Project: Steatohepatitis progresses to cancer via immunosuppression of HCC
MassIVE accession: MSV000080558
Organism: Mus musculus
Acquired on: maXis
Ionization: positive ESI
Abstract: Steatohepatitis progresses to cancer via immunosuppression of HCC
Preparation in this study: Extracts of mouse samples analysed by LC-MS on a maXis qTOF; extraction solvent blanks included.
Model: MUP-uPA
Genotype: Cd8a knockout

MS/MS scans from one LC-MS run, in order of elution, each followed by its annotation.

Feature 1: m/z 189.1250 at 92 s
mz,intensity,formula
86.0959,24,C5H12N+
132.1032,67,C6H14NO2+ (C2H3NO lost)
137.0687,3,
143.0795,4,
143.1193,78,C7H15N2O+ (CH2O2 lost)
144.1234,10,
171.1136,7,C8H15N2O2+ (H2O lost)
173.0842,4,
181.9198,3,
189.1255,100,C8H17N2O3+ precursor
Annotation: Likely formula C8H16N2O3 ([M+H]+, ion C8H17N2O3+). (p = 0.96).
Structure candidates for C8H16N2O3 [M+H]+, most likely first: Gly-Ile, CCC(C)C(NC(=O)CN)C(=O)O: 17%; other: 83%

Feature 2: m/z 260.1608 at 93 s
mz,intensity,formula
84.0450,12,C4H6NO+
86.0955,20,C5H12N+
120.0796,11,
132.1034,30,C6H14NO2+
157.1329,12,C8H17N2O+
185.1280,14,C9H17N2O2+ (C2H5NO2 lost)
197.1284,40,C10H17N2O2+ (CH5NO2 lost)
242.1501,48,C11H20N3O3+ (H2O lost)
243.1368,100,C11H19N2O4+ (NH3 lost)
260.1591,62,
Annotation: Likely formula C11H21N3O4 ([M+H]+, ion C11H22N3O4+). (p = 0.99)

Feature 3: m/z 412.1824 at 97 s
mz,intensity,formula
85.0274,8,C4H5O2+
126.0566,35,C6H8NO2+
138.0566,16,C7H8NO2+
144.0701,17,
186.0795,28,C8H12NO4+
187.1090,28,
204.0886,91,C8H14NO5+
250.1297,100,C10H20NO6+
251.1308,13,
366.1421,11,C14H24NO10+ (C2H6O lost)
Annotation: Likely formula C16H29NO11 ([M+H]+, ion C16H30NO11+). Likely class: Organooxygen compounds. (p = 0.96).
Structure candidates for C16H29NO11 [M+H]+, most likely first: CCOC1OC(CO)C(O)C(OC2OC(CO)C(O)C(O)C2O)C1NC(C)=O (in silico): 16%; CCOC1OC(CO)C(O)C(OC2OC(CO)C(O)C(O)C2NC(C)=O)C1O: 3%; other: 81%

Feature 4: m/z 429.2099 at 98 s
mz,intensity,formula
126.0550,30,C6H8NO2+
138.0581,13,
144.0668,25,C6H10NO3+
186.0759,27,C8H12NO4+
204.0885,83,C8H14NO5+
205.0913,8,
250.1314,100,C10H20NO6+
251.1308,8,C14H19O4+
366.1432,13,C14H24NO10+ (C2H9NO lost)
412.1815,10,C16H30NO11+ (NH3 lost)
Annotation: Likely formula C16H29NO11 ([M+NH4]+, ion C16H33N2O11+). Likely class: Organooxygen compounds. (p = 0.94).
Structure candidates for C16H29NO11 [M+NH4]+, most likely first: CCOC1OC(CO)C(O)C(OC2OC(CO)C(O)C(O)C2O)C1NC(C)=O (in silico): 19%; other: 81%

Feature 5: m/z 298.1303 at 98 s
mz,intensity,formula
120.0812,9,C8H10N+
152.0574,5,C4H10NO5+
166.0744,9,
216.1040,5,C13H14NO2+ (CH6O4 lost)
234.1151,22,C13H16NO3+ (CH2O2 + H2O lost)
252.1228,5,C13H18NO4+ (CH2O2 lost)
262.1101,23,C14H16NO4+ (2 H2O lost)
280.1200,100,C14H18NO5+ (H2O lost)
281.1229,16,
298.1303,27,C14H20NO6+ precursor
Annotation: Likely formula C14H19NO6 ([M+H]+, ion C14H20NO6+). Likely class: Carboxylic acids and derivatives. (p = 0.94).
Structure candidates for C14H19NO6 [M+H]+, most likely first: O=C(O)C(Cc1ccccc1)NCC1(O)OCC(O)C1O: 24%; O=C(O)C(Cc1ccccc1)NCC(=O)C(O)C(O)CO: 19%; other: 57%

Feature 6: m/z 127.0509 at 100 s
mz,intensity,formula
84.9591,7,
95.0469,2,
110.0243,13,C5H4NO2+ (NH3 lost)
127.0516,100,C5H7N2O2+ precursor
Annotation: Likely formula C5H6N2O2 ([M+H]+, ion C5H7N2O2+). (p = 0.92).
Structure candidates for C5H6N2O2 [M+H]+, most likely first: 6-methyl-1H-pyrimidine-2,4-dione, Cc1cc(=O)[nH]c(=O)[nH]1: 18%; 5-Methylisoxazole-3-carboxamide, Cc1cc(C(N)=O)no1: 3%; other: 79%

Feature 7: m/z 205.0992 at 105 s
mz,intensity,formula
118.0659,5,C8H8N+ (C3H5NO2 lost)
132.0811,3,C9H10N+ (C2H3NO2 lost)
144.0819,5,C10H10N+ (CH3NO2 lost)
146.0614,21,C9H8NO+ (C2H5NO lost)
159.0932,4,C10H11N2+ (CH2O2 lost)
170.0624,3,C11H8NO+ (H2O + NH3 lost)
188.0724,100,C11H10NO2+ (NH3 lost)
189.0758,9,
205.0990,26,C11H13N2O2+ precursor
Annotation: [M+H]+, C11H12N2O2, NC(Cc1c[nH]c2ccccc12)C(=O)O, Tryptophan [level 2] Alternative with the same formula: O=C(O)CNCc1c[nH]c2ccccc12. Compound class: Organoheterocyclic compounds / Indoles and derivatives.

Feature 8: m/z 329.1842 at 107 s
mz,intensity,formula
86.0960,36,C5H12N+
116.0711,36,C5H10NO2+
120.0832,23,C8H10N+
169.0977,31,C8H13N2O2+
186.1266,85,
214.1204,100,C9H16N3O3+
264.1249,26,
292.1234,20,
310.1322,62,
329.1829,21,C14H25N4O5+ precursor
Annotation: Likely formula C14H24N4O5 ([M+H]+, ion C14H25N4O5+). (p = 0.94).
Structure candidates for C14H24N4O5 [M+H]+, most likely first: Asn-Val-Pro, CC(C)C(NC(=O)C(N)CC(N)=O)C(=O)N1CCCC1C(=O)O: 43%; other: 57%

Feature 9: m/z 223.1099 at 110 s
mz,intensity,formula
86.0952,8,
120.0819,93,C8H10N+ phenylalanine immonium
121.0854,8,
164.0734,4,
166.0883,100,C9H12NO2+ (C2H3NO lost)
167.0938,5,
175.1209,6,
177.1027,37,C10H13N2O+ (CH2O2 lost)
194.1426,5,
223.1082,60,C11H15N2O3+ precursor
Annotation: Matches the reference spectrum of Glycyl-L-phenylalanine. Formula C11H14N2O3, ion [M+H]+, structure NCC(=O)NC(Cc1ccccc1)C(=O)O. A positional isomer or stereoisomer could give the same spectrum. (Organic acids and derivatives > Carboxylic acids and derivatives)

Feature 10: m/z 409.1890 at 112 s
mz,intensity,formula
116.0705,9,C5H10NO2+
120.0808,13,C8H10N+
146.0618,26,C9H8NO+
188.0736,100,C11H10NO2+
189.0766,11,
205.0994,90,C11H13N2O2+
206.1050,13,
213.1242,9,C10H17N2O3+
288.1585,9,C17H22NO3+
407.2670,10,
Annotation: Composition C22H25N4O4+; not identified further. (p = 0.90)

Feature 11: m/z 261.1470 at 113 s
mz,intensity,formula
84.0441,18,C4H6NO+
86.0967,41,C5H12N+
130.0518,11,C5H8NO3+
132.1029,67,C6H14NO2+
133.1048,3,
170.1197,4,C9H16NO2+ (C2H5NO3 lost)
189.1241,4,
198.1151,14,C10H16NO3+ (CH5NO2 lost)
244.1221,18,C11H18NO5+ (NH3 lost)
261.1465,100,C11H21N2O5+ precursor
Annotation: C11H20N2O5, seen as [M+H]+. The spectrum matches gamma-Glutamylleucine, C(N)(CCC(=O)NC(CC(C)C)C(=O)O)C(=O)O (MSI level 2). Stereochemistry is not determined.

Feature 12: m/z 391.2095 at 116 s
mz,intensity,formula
86.0970,22,C5H12N+
212.1314,27,C11H18NO3+
230.1418,100,C11H20NO4+
307.1672,49,C16H23N2O4+ (CH8O4 lost)
309.1819,38,C16H25N2O4+ (CH6O4 lost)
355.1876,77,C17H27N2O6+ (2 H2O lost)
357.2044,18,
373.1973,50,C17H29N2O7+ (H2O lost)
375.2141,21,
391.2067,81,
Annotation: Likely formula C17H30N2O8 ([M+H]+, ion C17H31N2O8+). Likely class: Carboxylic acids and derivatives. (p = 0.94)

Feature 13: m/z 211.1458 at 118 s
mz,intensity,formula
110.0595,1,C6H8NO+
120.0802,1,C8H10N+ (C3H9NO2 lost)
122.0841,1,
129.1038,2,C6H13N2O+ (C5H6O lost)
136.0997,2,
151.1245,27,C9H15N2+ (C2H4O2 lost)
152.1273,3,
165.1009,1,
193.1359,26,C11H17N2O+ (H2O lost)
211.1458,100,C11H19N2O2+ precursor
Annotation: Best ion formula, uncertain: C11H19N2O2+. (p = 0.85)

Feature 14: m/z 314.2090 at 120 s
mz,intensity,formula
86.0958,30,C5H12N+
116.0705,52,C5H10NO2+
169.1366,21,C9H17N2O+
182.1192,18,C10H16NO2+
197.1343,18,
199.1440,57,C10H19N2O2+
215.1411,81,C10H19N2O3+ (C5H9NO lost)
216.1478,17,
229.1545,17,C11H21N2O3+ (C4H7NO lost)
314.2069,100,C15H28N3O4+ precursor
Annotation: Likely formula C15H27N3O4 ([M+H]+, ion C15H28N3O4+). (p = 0.92)

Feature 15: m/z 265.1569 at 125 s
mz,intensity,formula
86.0963,11,C5H12N+
118.0899,2,
120.0814,100,C8H10N+
121.0853,6,
175.1230,3,C11H15N2+ (C3H6O3 lost)
219.1472,3,
248.1348,2,
257.1425,3,
263.1434,2,
265.1553,36,C14H21N2O3+ precursor
Annotation: [M+H]+ of C14H20N2O3. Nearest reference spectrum Phenylalanylvaline, CC(C)C(NC(=O)C(N)Cc1ccccc1)C(=O)O; the fit is partial, so an isomer is as likely.

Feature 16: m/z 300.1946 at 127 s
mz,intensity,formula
84.0825,15,C5H10N+
86.0962,88,C5H12N+
116.0718,100,C5H10NO2+
117.0749,19,
129.1053,17,
157.1334,16,C8H17N2O+
185.1295,23,C9H17N2O2+
199.1809,18,C11H23N2O+
227.1764,28,C12H23N2O2+ (C2H3NO2 lost)
300.1914,62,C14H26N3O4+ precursor
Annotation: Likely formula C14H25N3O4 ([M+H]+, ion C14H26N3O4+). (p = 0.95)

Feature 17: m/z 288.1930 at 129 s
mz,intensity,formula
86.0956,36,C5H12N+
116.0710,58,C5H10NO2+
118.0868,26,C5H12NO2+
129.1042,51,C6H13N2O+
132.1036,19,C6H14NO2+
143.1182,100,C7H15N2O+
157.0988,26,C7H13N2O2+
171.1142,55,C8H15N2O2+
172.1180,12,
288.1892,26,
Annotation: Likely formula C13H25N3O4 ([M+H]+, ion C13H26N3O4+). (p = 0.97).
Structure candidates for C13H25N3O4 [M+H]+, most likely first: Gly-Ile-Val, CCC(C)C(NC(=O)CN)C(=O)NC(C(=O)O)C(C)C: 17%; Gly-Leu-Val, CC(C)CC(NC(=O)CN)C(=O)NC(C(=O)O)C(C)C: 9%; Gly-Val-Ile, CCC(C)C(NC(=O)C(NC(=O)CN)C(C)C)C(=O)O: 3%; other: 71%

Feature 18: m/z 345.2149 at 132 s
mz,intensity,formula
86.0974,85,C5H12N+
116.0703,59,C5H10NO2+
120.0813,36,C8H10N+
186.1253,89,C8H16N3O2+
200.1389,35,C9H18N3O2+
201.1236,40,C9H17N2O3+
214.1211,100,C9H16N3O3+
228.1392,77,
229.1225,35,
345.2151,51,C15H29N4O5+ precursor
Annotation: Likely formula C15H28N4O5 ([M+H]+, ion C15H29N4O5+). (p = 0.95)

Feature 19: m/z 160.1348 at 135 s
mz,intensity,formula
86.0963,68,C5H12N+ (C3H6O2 lost)
87.0995,4,
114.0929,4,C6H12NO+ (C2H6O lost)
114.1291,10,C7H16N+ (CH2O2 lost)
128.0834,2,
140.0368,2,
141.9632,2,
155.0254,2,
160.1351,100,C8H18NO2+ precursor
Annotation: Composition C8H18NO2+; not identified further. (p = 1.00)

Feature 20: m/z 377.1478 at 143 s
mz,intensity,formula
120.0836,4,
172.0891,11,C10H10N3+
198.0689,4,
200.0838,4,C11H10N3O+
216.0779,5,
243.0907,44,
244.0890,6,
323.1993,4,
359.1353,5,C17H19N4O5+ (H2O lost)
377.1474,100,C17H21N4O6+ precursor
Annotation: Level 3: C17H20N4O6 | [M+H]+ | Riboflavin or isomer | Cc1cc2nc3c(=O)[nH]c(=O)nc-3n(CC(O)C(O)C(O)CO)c2cc1C

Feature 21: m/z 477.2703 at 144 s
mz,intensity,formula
86.0964,22,C5H12N+
116.0711,47,C5H10NO2+
136.0773,78,C8H10NO+
171.1513,31,C9H19N2O+
197.1299,32,C10H17N2O2+
199.1469,31,C10H19N2O2+
279.1362,100,C14H19N2O4+
362.2101,59,C19H28N3O4+
475.2555,61,
477.2695,76,C24H37N4O6+ precursor
Annotation: Likely formula C24H36N4O6 ([M+H]+, ion C24H37N4O6+). (p = 0.98)

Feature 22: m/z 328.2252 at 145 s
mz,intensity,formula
86.0962,19,C5H12N+
116.0720,29,C5H10NO2+
167.1545,5,C10H19N2+
185.1666,6,C10H21N2O+
196.1363,7,C11H18NO2+
197.1342,6,C15H17+
213.1623,70,C11H21N2O2+
214.1660,8,
229.1564,25,C11H21N2O3+ (C5H9NO lost)
328.2249,100,C16H30N3O4+ precursor
Annotation: Likely formula C16H29N3O4 ([M+H]+, ion C16H30N3O4+). Likely class: Carboxylic acids and derivatives. (p = 0.96).
Structure candidates for C16H29N3O4 [M+H]+, most likely first: Val-Leu-Pro, CC(C)CC(NC(=O)C(N)C(C)C)C(=O)N1CCCC1C(=O)O: 15%; Val-Ile-Pro, CCC(C)C(NC(=O)C(N)C(C)C)C(=O)N1CCCC1C(=O)O: 10%; Ile-Val-Pro, CCC(C)C(N)C(=O)NC(C(=O)N1CCCC1C(=O)O)C(C)C: 5%; Leu-Val-Pro, CC(C)CC(N)C(=O)NC(C(=O)N1CCCC1C(=O)O)C(C)C: 5%; other: 65%

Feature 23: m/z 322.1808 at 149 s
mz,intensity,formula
86.0970,57,C5H12N+
116.0723,56,C5H10NO2+
120.0820,99,C8H10N+
129.1042,57,C6H13N2O+
143.1179,100,C7H15N2O+
157.1020,31,C12H13+
166.0882,42,C9H12NO2+
171.1162,43,C13H15+
208.0620,31,C10H10NO4+
322.1818,59,C16H24N3O4+ precursor
Annotation: Likely formula C16H23N3O4 ([M+H]+, ion C16H24N3O4+). (p = 0.94)

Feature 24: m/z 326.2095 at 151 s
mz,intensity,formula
86.0962,14,C5H12N+
116.0719,29,C5H10NO2+
181.0996,22,C9H13N2O2+
196.1365,11,C11H18NO2+
208.0634,42,
213.1647,30,
229.1571,100,C11H21N2O3+ (C5H7NO lost)
311.1985,18,
324.1850,11,
326.2100,94,C16H28N3O4+ precursor
Annotation: Likely formula C16H27N3O4 ([M+H]+, ion C16H28N3O4+). Likely class: Polypeptides. (p = 0.95).
Structure candidates for C16H27N3O4 [M+H]+, most likely first: Pro-Pro-Ile, CCC(C)C(NC(=O)C1CCCN1C(=O)C1CCCN1)C(=O)O: 16%; Pro-Pro-Leu, CC(C)CC(NC(=O)C1CCCN1C(=O)C1CCCN1)C(=O)O: 3%; other: 81%

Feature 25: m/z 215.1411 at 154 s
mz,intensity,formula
109.1006,11,C8H13+
137.0979,16,C9H13O+ (CH6N2O2 lost)
154.1240,85,C9H16NO+ (CH3NO2 lost)
155.1075,8,C9H15O2+ (CH4N2O lost)
155.1271,8,
172.1347,100,C9H18NO2+ (HNCO lost)
173.1404,16,
192.1332,7,
197.1292,26,C10H17N2O2+ (H2O lost)
215.1408,17,C10H19N2O3+ precursor
Annotation: Likely formula C10H18N2O3 ([M+H]+, ion C10H19N2O3+). (p = 0.96).
Structure candidates for C10H18N2O3 [M+H]+, most likely first: Dethiobiotin, CC1NC(=O)NC1CCCCCC(=O)O: 38%; 2-[1-[(carbamoylamino)methyl]cyclohexyl]acetic acid, NC(=O)NCC1(CC(=O)O)CCCCC1: 16%; other: 46%

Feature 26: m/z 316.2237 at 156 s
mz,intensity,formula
86.0961,53,C5H12N+
132.1027,12,C6H14NO2+
157.1362,74,C8H17N2O+
158.1407,13,
185.1295,100,C9H17N2O2+
197.1686,9,
279.1322,8,
314.1850,11,
314.2165,12,
316.2214,27,
Annotation: Likely formula C15H29N3O4 ([M+H]+, ion C15H30N3O4+). (p = 0.95)

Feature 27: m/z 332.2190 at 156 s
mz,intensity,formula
86.0958,55,C5H12N+
116.0720,15,C5H10NO2+
120.0824,17,C8H10N+
128.1096,8,C7H14NO+
159.0932,11,C10H11N2+
173.1290,100,C8H17N2O2+
174.1373,17,
187.1418,9,
201.1251,80,C9H17N2O3+
332.2232,24,C15H30N3O5+ precursor
Annotation: Likely formula C15H29N3O5 ([M+H]+, ion C15H30N3O5+). (p = 0.94).
Structure candidates for C15H29N3O5 [M+H]+, most likely first: Ser-Leu-Leu, CC(C)CC(NC(=O)C(CC(C)C)NC(=O)C(N)CO)C(=O)O: 23%; Ser-Leu-Ile, CCC(C)C(NC(=O)C(CC(C)C)NC(=O)C(N)CO)C(=O)O: 9%; Ser-Ile-Leu, CCC(C)C(NC(=O)C(N)CO)C(=O)NC(CC(C)C)C(=O)O: 7%; Ser-Ile-Ile, CCC(C)C(NC(=O)C(NC(=O)C(N)CO)C(C)CC)C(=O)O: 5%; other: 56%

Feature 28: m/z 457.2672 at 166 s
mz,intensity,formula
86.0964,32,C5H12N+
116.0716,39,C5H10NO2+
120.0818,15,C8H10N+
213.1252,29,C10H17N2O3+
215.1413,100,C10H19N2O3+
229.1572,20,C11H21N2O3+
243.1383,43,
342.2036,88,C16H28N3O5+
455.2448,15,
457.2676,36,C21H37N4O7+ precursor
Annotation: Likely formula C21H36N4O7 ([M+H]+, ion C21H37N4O7+). (p = 0.95).
Structure candidates for C21H36N4O7 [M+H]+, most likely first: CC(C)CC(NC(=O)C(N)CCC(=O)O)C(=O)NC(C(=O)N1CCCC1C(=O)O)C(C)C (in silico): 7%; CCC(C)C(NC(=O)C(N)CCC(=O)O)C(=O)NC(C(=O)N1CCCC1C(=O)O)C(C)C (in silico): 6%; other: 87%

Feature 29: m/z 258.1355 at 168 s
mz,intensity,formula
83.0478,7,C5H7O+
128.0698,9,C6H10NO2+
129.0558,12,C6H9O3+
130.0878,6,C6H12NO2+
153.1126,6,
166.1257,5,C10H16NO+ (C2H4O4 lost)
194.1198,37,C11H16NO2+ (CH2O2 + H2O lost)
212.1299,35,C11H18NO3+ (CH2O2 lost)
240.1237,6,C12H18NO4+ (H2O lost)
258.1362,100,C12H20NO5+ precursor
Annotation: Likely formula C12H19NO5 ([M+H]+, ion C12H20NO5+). (p = 0.70)

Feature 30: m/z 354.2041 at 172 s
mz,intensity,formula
98.0601,22,C5H8NO+
116.0708,100,C5H10NO2+
117.0730,13,
120.0816,9,C8H10N+
126.0558,51,C6H8NO2+
211.1463,83,C11H19N2O2+
239.1418,35,C12H19N2O3+
240.1425,13,
352.2196,8,
354.2030,14,C17H28N3O5+ precursor
Annotation: Likely formula C17H27N3O5 ([M+H]+, ion C17H28N3O5+). Likely class: Carboxylic acids and derivatives. (p = 0.96).
Structure candidates for C17H27N3O5 [M+H]+, most likely first: CCC(C)C(NC(=O)C1CCCN1C=O)C(=O)N1CCCC1C(=O)O (in silico): 12%; CC(C)CC(NC(=O)C1CCCN1C=O)C(=O)N1CCCC1C(=O)O (in silico): 6%; other: 82%

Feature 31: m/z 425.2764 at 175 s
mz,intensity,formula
86.0961,22,C5H12N+
120.0831,10,C8H10N+
129.1042,12,C6H13N2O+
183.1521,38,C10H19N2O+
197.1308,14,C10H17N2O2+
211.1453,64,C11H19N2O2+
213.1255,23,C10H17N2O3+
310.2137,51,C16H28N3O3+
311.2193,10,
425.2780,100,C21H37N4O5+ precursor
Annotation: Likely formula C21H36N4O5 ([M+H]+, ion C21H37N4O5+). (p = 0.95).
Structure candidates for C21H36N4O5 [M+H]+, most likely first: CC(C)CC(N)C(=O)N1CCCC1C(=O)NC(C(=O)N1CCCC1C(=O)O)C(C)C (in silico): 7%; CCC(C)C(N)C(=O)N1CCCC1C(=O)NC(C(=O)N1CCCC1C(=O)O)C(C)C (in silico): 5%; other: 88%

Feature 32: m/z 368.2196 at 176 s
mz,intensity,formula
86.0966,34,C5H12N+
112.0750,41,C6H10NO+
116.0722,28,C5H10NO2+
120.0810,25,C8H10N+
132.1025,16,C6H14NO2+
140.0716,100,C7H10NO2+
201.1255,30,C9H17N2O3+
225.1608,53,C12H21N2O2+
253.1605,67,
366.2075,18,
Annotation: Likely formula C18H29N3O5 ([M+H]+, ion C18H30N3O5+). Likely class: Polypeptides. (p = 0.94).
Structure candidates for C18H29N3O5 [M+H]+, most likely first: CCC(C)C(NC(=O)C1CCCN1C(C)=O)C(=O)N1CCCC1C(=O)O (in silico): 9%; CC(=O)N1CCCC1C(=O)NC(CC(C)C)C(=O)N1CCCC1C(=O)O (in silico): 8%; other: 83%

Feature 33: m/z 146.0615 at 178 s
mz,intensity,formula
91.0566,3,C7H7+ (C2HNO lost)
106.0709,1,
117.0570,6,
118.0667,56,C8H8N+ (CO lost)
119.0704,2,
129.1052,1,
136.1239,1,
144.0619,2,
146.0614,100,C9H8NO+ precursor
Annotation: Composition C9H8NO+; not identified further. (p = 1.00)

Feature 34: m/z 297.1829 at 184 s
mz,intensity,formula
102.0362,35,C7H4N+
120.0811,49,C8H10N+
154.1246,52,C9H16NO+
166.0865,31,C9H12NO2+
182.1193,100,C10H16NO2+
183.1199,19,
192.1058,33,
205.1247,21,C13H17O2+ (C2H8N2O2 lost)
233.1193,32,C14H17O3+ (CH8N2O lost)
295.1138,43,
Annotation: Likely formula C15H24N2O4 ([M+H]+, ion C15H25N2O4+). (p = 0.90)

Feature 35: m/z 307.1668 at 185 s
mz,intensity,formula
126.0922,17,C7H12NO+
136.0773,48,C8H10NO+
138.0917,47,C8H12NO+
152.0731,16,C8H10NO2+
164.0730,100,C9H10NO2+
166.0891,22,C9H12NO2+
182.0822,35,C9H12NO3+
289.1559,22,C16H21N2O3+ (H2O lost)
291.1755,23,
307.1664,36,C16H23N2O4+ precursor
Annotation: Composition C16H23N2O4+; not identified further. (p = 0.98)

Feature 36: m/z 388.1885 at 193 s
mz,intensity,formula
98.0602,15,C5H8NO+
116.0715,100,C5H10NO2+
126.0550,39,C6H8NO2+
180.1033,19,C10H14NO2+
181.1085,16,C7H17O5+
245.1323,58,
273.1240,55,C15H17N2O3+
303.1688,15,C17H23N2O3+ (C3H3NO2 lost)
304.1764,25,
388.1868,33,C20H26N3O5+ precursor
Annotation: Likely formula C20H25N3O5 ([M+H]+, ion C20H26N3O5+). Likely class: Carboxylic acids and derivatives. (p = 0.98).
Structure candidates for C20H25N3O5 [M+H]+, most likely first: O=CN1CCCC1C(=O)NC(Cc1ccccc1)C(=O)N1CCCC1C(=O)O (in silico): 20%; other: 80%

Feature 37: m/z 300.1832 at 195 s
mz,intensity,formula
177.0921,15,
178.1005,12,
180.1030,22,C10H14NO2+
189.1295,26,C13H17O+
193.0878,7,
219.1402,100,C14H19O2+ (CH7NO3 lost)
220.1431,20,
235.1352,10,C14H19O3+ (CH7NO2 lost)
265.1477,13,C15H21O4+ (H2O + NH3 lost)
283.1555,14,C15H23O5+ (NH3 lost)
Annotation: Composition C15H26NO5+; not identified further. (p = 1.00)

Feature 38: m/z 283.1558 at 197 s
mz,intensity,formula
163.0782,8,C10H11O2+
177.0923,21,C11H13O2+
178.0993,15,
189.1277,29,C13H17O+ (C2H6O4 lost)
193.0887,10,C11H13O3+ (C4H10O2 lost)
217.1207,9,
218.1266,6,
219.1404,100,C14H19O2+ (CH2O2 + H2O lost)
220.1443,20,
235.1333,6,C14H19O3+ (CH4O2 lost)
Annotation: Likely formula C15H22O5 ([M+H]+, ion C15H23O5+). (p = 0.94)
